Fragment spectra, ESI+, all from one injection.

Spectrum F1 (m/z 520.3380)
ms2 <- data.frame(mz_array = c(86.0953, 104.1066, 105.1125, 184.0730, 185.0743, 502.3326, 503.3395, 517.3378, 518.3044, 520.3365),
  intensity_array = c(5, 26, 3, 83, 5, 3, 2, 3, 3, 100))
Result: Level 3: LPC 18:2 | C26H50NO7P | [M+H]+. It comes off at 5.7 min.
Assigned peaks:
  520.3365: precursor
  184.0730: C5H15NO4P+
  104.1066: C5H14NO+
  86.0953: C5H12N+

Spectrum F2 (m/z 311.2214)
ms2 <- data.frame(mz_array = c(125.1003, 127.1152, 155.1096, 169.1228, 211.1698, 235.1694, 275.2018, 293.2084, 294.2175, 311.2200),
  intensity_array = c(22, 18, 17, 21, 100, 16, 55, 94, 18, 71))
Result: The ion is C18H31O4+. It comes off at 3.8 min.
Assigned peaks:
  311.2200: precursor
  293.2084: C18H29O3+ (H2O lost)
  275.2018: C18H27O2+ (2 H2O lost)
  235.1694: C15H23O2+ (C3H8O2 lost)
  211.1698: C13H23O2+ (C5H8O2 lost)
  169.1228: C10H17O2+ (C8H14O2 lost)

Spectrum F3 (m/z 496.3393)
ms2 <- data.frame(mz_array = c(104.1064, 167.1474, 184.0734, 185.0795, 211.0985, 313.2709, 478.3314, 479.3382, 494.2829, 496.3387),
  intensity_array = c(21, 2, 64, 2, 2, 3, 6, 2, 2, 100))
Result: LPC 16:0, C24H50NO7P, [M+H]+; lysophosphatidylcholine by its class-specific fragments. It comes off at 5.9 min.
Assigned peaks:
  496.3387: precursor
  478.3314: C24H49NO6P+ (H2O lost)
  313.2709: C19H37O3+ (C5H14NO4P lost)
  184.0734: C5H15NO4P+
  104.1064: C5H14NO+

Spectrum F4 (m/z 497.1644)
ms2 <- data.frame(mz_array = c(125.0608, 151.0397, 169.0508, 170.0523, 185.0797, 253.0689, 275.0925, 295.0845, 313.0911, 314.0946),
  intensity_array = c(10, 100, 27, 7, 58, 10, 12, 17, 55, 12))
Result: Likely formula C23H28O12 ([M+H]+, ion C23H29O12+). It comes off at 3.3 min.
Ranked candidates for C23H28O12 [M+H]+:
  COc1cc(C(=O)OCC2OC(Oc3cc(OC)c(OC)c(OC)c3)C(O)C(O)C2O)ccc1O 0.44
  something else 0.56
Assigned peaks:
  313.0911: C14H17O8+ (C9H12O4 lost)
  275.0925: C15H15O5+
  253.0689: C12H13O6+
  185.0797: C9H13O4+
  151.0397: C8H7O3+
  125.0608: C7H9O2+

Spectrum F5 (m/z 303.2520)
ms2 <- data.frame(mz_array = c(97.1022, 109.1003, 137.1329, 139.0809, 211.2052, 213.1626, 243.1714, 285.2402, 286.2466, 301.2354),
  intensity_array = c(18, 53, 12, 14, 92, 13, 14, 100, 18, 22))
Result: [M+H]+ of C17H34O4. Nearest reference: MG 14:0; the fit is partial. It comes off at 6.4 min.
Assigned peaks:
  285.2402: C17H33O3+ (H2O lost)
  211.2052: C14H27O+ (C3H8O3 lost)
  137.1329: C10H17+ (C7H18O4 lost)
  109.1003: C8H13+ (C9H22O4 lost)
  97.1022: C7H13+

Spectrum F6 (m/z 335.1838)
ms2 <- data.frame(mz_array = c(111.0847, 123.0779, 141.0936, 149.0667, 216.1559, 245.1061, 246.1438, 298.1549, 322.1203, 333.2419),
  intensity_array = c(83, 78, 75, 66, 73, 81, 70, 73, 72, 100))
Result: Unassigned. It comes off at 3.7 min.

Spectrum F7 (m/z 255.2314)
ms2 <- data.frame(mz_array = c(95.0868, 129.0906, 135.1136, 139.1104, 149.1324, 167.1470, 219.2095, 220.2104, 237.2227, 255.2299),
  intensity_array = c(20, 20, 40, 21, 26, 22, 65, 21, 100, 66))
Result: The ion is C16H31O2+. It comes off at 6.0 min.
Assigned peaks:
  255.2299: precursor
  237.2227: C16H29O+ (H2O lost)
  219.2095: C16H27+ (2 H2O lost)
  139.1104: C9H15O+ (C7H16O lost)
  129.0906: C7H13O2+ (C9H18 lost)

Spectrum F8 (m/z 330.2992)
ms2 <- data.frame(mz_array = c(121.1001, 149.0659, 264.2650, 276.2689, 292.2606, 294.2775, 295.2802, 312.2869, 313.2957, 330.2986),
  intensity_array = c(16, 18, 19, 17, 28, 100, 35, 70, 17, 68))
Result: The ion is C19H40NO3+. It comes off at 5.1 min.
Assigned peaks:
  330.2986: precursor
  312.2869: C19H38NO2+ (H2O lost)
  294.2775: C19H36NO+ (2 H2O lost)
  276.2689: C19H34N+ (3 H2O lost)
  121.1001: C9H13+

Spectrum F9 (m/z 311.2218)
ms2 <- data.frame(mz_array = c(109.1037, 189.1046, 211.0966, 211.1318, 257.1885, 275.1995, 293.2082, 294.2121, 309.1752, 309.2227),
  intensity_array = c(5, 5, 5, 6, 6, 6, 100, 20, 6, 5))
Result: Likely formula C18H30O4 ([M+H]+, ion C18H31O4+). It comes off at 5.7 min.
Assigned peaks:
  293.2082: C18H29O3+ (H2O lost)
  275.1995: C18H27O2+ (2 H2O lost)
  257.1885: C18H25O+ (3 H2O lost)
  211.1318: C12H19O3+ (C6H12O lost)
  211.0966: C11H15O4+ (C7H16 lost)

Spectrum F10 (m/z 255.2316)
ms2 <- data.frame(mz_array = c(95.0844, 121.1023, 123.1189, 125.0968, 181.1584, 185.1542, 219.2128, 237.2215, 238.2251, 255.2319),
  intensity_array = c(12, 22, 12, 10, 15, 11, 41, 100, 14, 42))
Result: The ion is C16H31O2+. It comes off at 6.1 min.
Ranked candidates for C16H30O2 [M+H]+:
  5-Dodecyldihydro-2(3H)-furanone, CCCCCCCCCCCCC1CCC(=O)O1 0.10
  something else 0.90
Assigned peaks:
  255.2319: precursor
  237.2215: C16H29O+ (H2O lost)
  185.1542: C11H21O2+ (C5H10 lost)
  181.1584: C12H21O+ (C4H10O lost)
  125.0968: C8H13O+ (C8H18O lost)
  95.0844: C7H11+ (C9H20O2 lost)

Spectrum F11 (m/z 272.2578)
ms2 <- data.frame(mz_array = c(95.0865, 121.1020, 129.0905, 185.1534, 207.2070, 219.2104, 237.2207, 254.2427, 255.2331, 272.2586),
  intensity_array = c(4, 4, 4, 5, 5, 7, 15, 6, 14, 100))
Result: The ion is C16H34NO2+. It comes off at 6.1 min.
Assigned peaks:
  272.2586: precursor
  255.2331: C16H31O2+ (NH3 lost)
  237.2207: C16H29O+ (H2O + NH3 lost)
  219.2104: C16H27+ (2 H2O + NH3 lost)
  185.1534: C11H21O2+ (C5H13N lost)
  129.0905: C7H13O2+ (C9H21N lost)
  121.1020: C9H13+ (C7H21NO2 lost)
  95.0865: C7H11+ (C9H23NO2 lost)

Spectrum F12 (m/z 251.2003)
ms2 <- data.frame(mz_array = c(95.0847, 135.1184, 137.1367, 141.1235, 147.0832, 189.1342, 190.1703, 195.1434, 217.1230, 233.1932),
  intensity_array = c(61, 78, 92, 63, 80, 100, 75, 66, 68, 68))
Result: No confident match or formula. It comes off at 5.4 min.

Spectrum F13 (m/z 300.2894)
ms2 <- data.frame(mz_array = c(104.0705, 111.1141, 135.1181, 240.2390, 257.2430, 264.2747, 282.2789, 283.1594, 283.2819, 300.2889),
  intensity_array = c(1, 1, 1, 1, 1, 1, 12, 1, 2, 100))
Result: Likely formula C18H37NO2 ([M+H]+, ion C18H38NO2+). It comes off at 5.5 min.
Assigned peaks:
  300.2889: precursor
  282.2789: C18H36NO+ (H2O lost)
  104.0705: C4H10NO2+ (C14H28 lost)

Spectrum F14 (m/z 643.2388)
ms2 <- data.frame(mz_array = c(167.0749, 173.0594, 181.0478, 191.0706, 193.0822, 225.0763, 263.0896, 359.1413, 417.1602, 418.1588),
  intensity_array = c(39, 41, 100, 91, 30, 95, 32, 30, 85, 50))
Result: The ion is C33H39O13+. It comes off at 4.0 min.
Assigned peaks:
  417.1602: C15H29O13+
  263.0896: C14H15O5+
  225.0763: C11H13O5+
  191.0706: C11H11O3+
  181.0478: C9H9O4+
  173.0594: C11H9O2+

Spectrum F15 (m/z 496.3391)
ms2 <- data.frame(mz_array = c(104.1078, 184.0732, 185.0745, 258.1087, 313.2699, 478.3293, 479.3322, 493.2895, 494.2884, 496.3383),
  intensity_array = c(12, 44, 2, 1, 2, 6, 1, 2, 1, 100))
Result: LPC 16:0, C24H50NO7P, [M+H]+; lysophosphatidylcholine by its class-specific fragments. It comes off at 5.9 min.
Assigned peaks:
  496.3383: precursor
  478.3293: C24H49NO6P+ (H2O lost)
  184.0732: C5H15NO4P+
  104.1078: C5H14NO+

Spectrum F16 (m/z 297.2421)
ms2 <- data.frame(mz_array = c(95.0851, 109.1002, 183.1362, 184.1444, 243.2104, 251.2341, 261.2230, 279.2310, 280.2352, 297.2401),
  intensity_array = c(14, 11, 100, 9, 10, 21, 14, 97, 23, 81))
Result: The ion is C18H33O3+. It comes off at 6.4 min.
Assigned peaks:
  297.2401: precursor
  279.2310: C18H31O2+ (H2O lost)
  261.2230: C18H29O+ (2 H2O lost)
  243.2104: C18H27+ (3 H2O lost)
  183.1362: C11H19O2+ (C7H14O lost)
  109.1002: C8H13+ (C10H20O3 lost)
  95.0851: C7H11+

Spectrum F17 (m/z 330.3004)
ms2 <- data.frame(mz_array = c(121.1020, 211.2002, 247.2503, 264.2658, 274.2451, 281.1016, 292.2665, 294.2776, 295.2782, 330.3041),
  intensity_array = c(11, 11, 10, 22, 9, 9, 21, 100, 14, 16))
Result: The ion is C19H40NO3+. It comes off at 5.2 min.
Assigned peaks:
  294.2776: C19H36NO+ (2 H2O lost)
  121.1020: C9H13+

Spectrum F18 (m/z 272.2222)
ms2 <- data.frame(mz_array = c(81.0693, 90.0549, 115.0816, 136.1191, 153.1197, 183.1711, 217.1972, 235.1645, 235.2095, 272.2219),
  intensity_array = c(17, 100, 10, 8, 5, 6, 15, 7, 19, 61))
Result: Likely formula C15H29NO3 ([M+H]+, ion C15H30NO3+). It comes off at 5.8 min.
Ranked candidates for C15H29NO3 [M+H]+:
  N-Dodecanoyl-N-methylglycine, CCCCCCCCCCCC(=O)N(C)CC(=O)O 0.24
  2-(dodecanoylamino)propanoic acid, CCCCCCCCCCCC(=O)NC(C)C(=O)O 0.03
  something else 0.73
Assigned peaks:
  272.2219: precursor
  90.0549: C3H8NO2+ (C12H22O lost)
  81.0693: C6H9+ (C9H21NO3 lost)

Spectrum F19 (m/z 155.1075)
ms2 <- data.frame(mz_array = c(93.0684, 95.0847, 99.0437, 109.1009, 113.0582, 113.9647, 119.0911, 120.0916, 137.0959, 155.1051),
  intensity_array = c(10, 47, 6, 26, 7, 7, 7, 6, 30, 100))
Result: Likely formula C9H14O2 ([M+H]+, ion C9H15O2+). Likely class: Lactones. It comes off at 3.6 min.
Ranked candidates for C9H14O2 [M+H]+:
  Octahydrocoumarin, trans-(-)-, O=C1CCC2CCCCC2O1 0.33
  5-pent-1-enyloxolan-2-one, CCCC=CC1CCC(=O)O1 0.18
  5-(3-methylbut-1-enyl)oxolan-2-one, CC(C)C=CC1CCC(=O)O1 0.05
  5-(2,2-dimethylcyclopropyl)oxolan-2-one, CC1(C)CC1C1CCC(=O)O1 0.03
  something else 0.41
Assigned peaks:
  155.1051: precursor
  137.0959: C9H13O+ (H2O lost)
  113.0582: C6H9O2+ (C3H6 lost)
  109.1009: C8H13+ (CH2O2 lost)
  99.0437: C5H7O2+ (C4H8 lost)
  95.0847: C7H11+ (C2H4O2 lost)

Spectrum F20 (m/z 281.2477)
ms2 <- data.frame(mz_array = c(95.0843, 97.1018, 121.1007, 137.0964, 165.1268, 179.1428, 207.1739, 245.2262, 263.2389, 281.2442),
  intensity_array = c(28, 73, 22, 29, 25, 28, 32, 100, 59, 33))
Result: The ion is C18H33O2+. It comes off at 6.2 min.
Assigned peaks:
  281.2442: precursor
  245.2262: C18H29+ (2 H2O lost)
  207.1739: C14H23O+ (C4H10O lost)
  179.1428: C12H19O+ (C6H14O lost)
  165.1268: C11H17O+ (C7H16O lost)
  137.0964: C9H13O+ (C9H20O lost)
  121.1007: C9H13+ (C9H20O2 lost)
  97.1018: C7H13+ (C11H20O2 lost)
  95.0843: C7H11+ (C11H22O2 lost)

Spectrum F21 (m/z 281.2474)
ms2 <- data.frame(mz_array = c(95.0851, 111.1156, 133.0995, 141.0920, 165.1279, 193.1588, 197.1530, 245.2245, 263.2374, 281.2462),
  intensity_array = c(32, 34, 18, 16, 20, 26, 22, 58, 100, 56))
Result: The ion is C18H33O2+. It comes off at 6.2 min.
Assigned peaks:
  281.2462: precursor
  263.2374: C18H31O+ (H2O lost)
  245.2245: C18H29+ (2 H2O lost)
  197.1530: C12H21O2+ (C6H12 lost)
  193.1588: C13H21O+ (C5H12O lost)
  165.1279: C11H17O+ (C7H16O lost)
  141.0920: C8H13O2+ (C10H20 lost)
  111.1156: C8H15+ (C10H18O2 lost)
  95.0851: C7H11+ (C11H22O2 lost)

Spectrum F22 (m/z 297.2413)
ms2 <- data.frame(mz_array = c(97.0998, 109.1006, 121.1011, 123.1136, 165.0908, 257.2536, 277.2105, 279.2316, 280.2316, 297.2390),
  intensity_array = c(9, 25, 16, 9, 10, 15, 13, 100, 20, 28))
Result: The ion is C18H33O3+. It comes off at 6.3 min.
Assigned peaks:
  297.2390: precursor
  279.2316: C18H31O2+ (H2O lost)
  121.1011: C9H13+ (C9H20O3 lost)
  109.1006: C8H13+ (C10H20O3 lost)
  97.0998: C7H13+

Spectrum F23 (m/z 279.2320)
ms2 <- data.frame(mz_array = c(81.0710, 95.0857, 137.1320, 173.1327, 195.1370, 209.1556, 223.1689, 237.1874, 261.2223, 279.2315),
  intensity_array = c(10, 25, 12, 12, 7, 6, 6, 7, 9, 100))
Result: The ion is C18H31O2+. It comes off at 6.0 min.
Assigned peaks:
  279.2315: precursor
  261.2223: C18H29O+ (H2O lost)
  223.1689: C14H23O2+ (C4H8 lost)
  195.1370: C12H19O2+ (C6H12 lost)
  137.1320: C10H17+ (C8H14O2 lost)
  95.0857: C7H11+ (C11H20O2 lost)
  81.0710: C6H9+ (C12H22O2 lost)

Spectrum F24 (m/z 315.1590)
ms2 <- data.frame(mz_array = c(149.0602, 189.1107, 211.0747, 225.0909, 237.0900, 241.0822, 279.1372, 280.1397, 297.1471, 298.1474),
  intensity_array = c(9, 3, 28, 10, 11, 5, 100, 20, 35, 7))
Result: The ion is C19H23O4+. It comes off at 3.4 min.
Assigned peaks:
  297.1471: C19H21O3+ (H2O lost)
  279.1372: C19H19O2+ (2 H2O lost)
  237.0900: C16H13O2+ (C3H10O2 lost)
  225.0909: C15H13O2+ (C4H10O2 lost)
  211.0747: C14H11O2+ (C5H12O2 lost)
  149.0602: C9H9O2+ (C10H14O2 lost)

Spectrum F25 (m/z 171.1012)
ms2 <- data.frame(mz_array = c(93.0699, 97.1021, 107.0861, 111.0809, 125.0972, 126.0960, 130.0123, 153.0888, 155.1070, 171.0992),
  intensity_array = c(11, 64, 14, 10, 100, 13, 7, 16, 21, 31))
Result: The ion is C9H15O3+. It comes off at 3.1 min.
Assigned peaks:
  171.0992: precursor
  125.0972: C8H13O+ (CH2O2 lost)
  111.0809: C7H11O+ (C2H4O2 lost)
  107.0861: C8H11+ (CH2O2 + H2O lost)
  97.1021: C7H13+ (C2H2O3 lost)
  93.0699: C7H9+ (C2H6O3 lost)

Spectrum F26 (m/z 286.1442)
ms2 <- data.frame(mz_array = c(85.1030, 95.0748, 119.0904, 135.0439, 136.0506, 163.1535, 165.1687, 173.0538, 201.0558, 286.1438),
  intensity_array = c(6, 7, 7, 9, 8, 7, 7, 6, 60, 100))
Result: The ion is C17H20NO3+. Likely class: Benzodioxoles. It comes off at 5.0 min.
Assigned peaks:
  286.1438: precursor
  201.0558: C12H9O3+ (C5H11N lost)
  135.0439: C8H7O2+ (C9H13NO lost)

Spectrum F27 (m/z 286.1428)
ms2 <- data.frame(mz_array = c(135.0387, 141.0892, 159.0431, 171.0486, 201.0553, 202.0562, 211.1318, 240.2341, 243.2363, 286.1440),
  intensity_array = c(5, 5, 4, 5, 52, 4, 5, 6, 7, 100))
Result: The ion is C17H20NO3+. It comes off at 5.0 min.
Assigned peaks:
  286.1440: precursor
  201.0553: C12H9O3+ (C5H11N lost)
  159.0431: C10H7O2+ (C7H13NO lost)

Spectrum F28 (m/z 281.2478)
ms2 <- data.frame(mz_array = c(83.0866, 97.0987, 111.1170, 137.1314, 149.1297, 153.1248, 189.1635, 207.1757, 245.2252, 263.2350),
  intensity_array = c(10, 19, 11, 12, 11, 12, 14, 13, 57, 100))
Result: The ion is C18H33O2+. It comes off at 6.3 min.
Assigned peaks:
  263.2350: C18H31O+ (H2O lost)
  245.2252: C18H29+ (2 H2O lost)
  207.1757: C14H23O+ (C4H10O lost)
  137.1314: C10H17+ (C8H16O2 lost)
  111.1170: C8H15+ (C10H18O2 lost)
  83.0866: C6H11+ (C12H22O2 lost)

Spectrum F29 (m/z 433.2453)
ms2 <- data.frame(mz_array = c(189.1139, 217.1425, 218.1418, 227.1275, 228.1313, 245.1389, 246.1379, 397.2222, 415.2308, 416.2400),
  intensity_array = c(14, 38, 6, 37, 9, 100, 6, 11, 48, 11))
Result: Best ion formula, uncertain: C21H37O9+. It comes off at 4.3 min.
Assigned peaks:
  415.2308: C21H35O8+ (H2O lost)
  397.2222: C21H33O7+ (2 H2O lost)
  245.1389: C12H21O5+ (C9H16O4 lost)
  227.1275: C12H19O4+
  217.1425: C11H21O4+

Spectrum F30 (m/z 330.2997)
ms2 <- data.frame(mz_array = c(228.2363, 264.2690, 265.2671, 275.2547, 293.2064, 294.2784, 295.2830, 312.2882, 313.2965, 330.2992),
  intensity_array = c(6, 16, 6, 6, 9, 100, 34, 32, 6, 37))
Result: Likely formula C19H39NO3 ([M+H]+, ion C19H40NO3+). It comes off at 5.1 min.
Assigned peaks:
  330.2992: precursor
  312.2882: C19H38NO2+ (H2O lost)
  294.2784: C19H36NO+ (2 H2O lost)
  264.2690: C18H34N+ (CH6O3 lost)

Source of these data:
Source: Homo sapiens
Acquired on: maXis
Preparation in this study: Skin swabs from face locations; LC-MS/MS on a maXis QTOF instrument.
Sample metadata: material: facial skin swab; time: day 1, 8 hours after first use; treatment: Colgate facial cleanser
Title: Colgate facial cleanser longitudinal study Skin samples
Keywords: Facial cleanser, skin, temporal
